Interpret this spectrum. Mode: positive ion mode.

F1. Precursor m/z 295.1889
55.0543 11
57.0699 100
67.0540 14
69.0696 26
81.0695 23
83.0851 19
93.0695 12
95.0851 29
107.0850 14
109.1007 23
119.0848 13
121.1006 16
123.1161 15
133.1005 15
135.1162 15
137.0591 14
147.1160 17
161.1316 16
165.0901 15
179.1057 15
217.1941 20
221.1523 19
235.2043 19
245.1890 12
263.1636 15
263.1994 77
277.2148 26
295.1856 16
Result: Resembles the [M+H]+ spectrum of Acaranoic acid (CCCCCCCCCCC1CC(C(=O)O)C(C)C(=O)O1, m/z 299.2217); the precursor differs by -H4. Ion C17H27O4+, neutral C17H26O4. The link is tentative. Retention 618 s.
Peak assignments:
- m/z 295.1856 C17H27O4+ precursor
- m/z 217.1941 C16H25+ (CH2O4 lost)
- m/z 179.1057 C11H15O2+
- m/z 165.0901 C10H13O2+
- m/z 161.1316 C12H17+
- m/z 147.1160 C11H15+
- m/z 137.0591 C8H9O2+
- m/z 135.1162 C10H15+
- m/z 133.1005 C10H13+
- m/z 123.1161 C9H15+
- m/z 121.1006 C9H13+
- m/z 119.0848 C9H11+
- m/z 109.1007 C8H13+
- m/z 107.0850 C8H11+
- m/z 95.0851 C7H11+
- m/z 93.0695 C7H9+
- m/z 83.0851 C6H11+
- m/z 81.0695 C6H9+
- m/z 69.0696 C5H9+
- m/z 67.0540 C5H7+
- m/z 57.0699 C4H9+
- m/z 55.0543 C4H7+

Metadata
Listed for the study as a whole: environmental samples, Synechococcus
Acquired on: Q Exactive Plus
Preparation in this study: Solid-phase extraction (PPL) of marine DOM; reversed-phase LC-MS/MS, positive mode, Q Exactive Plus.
Sample metadata: material: marine dissolved organic matter mixed with algal extract; method: positive mode MS2, Q Exactive Plus
Study: DOM Inter-Laboratory-LCMS-2021-Lab030
Keywords: DOM, Interlab study
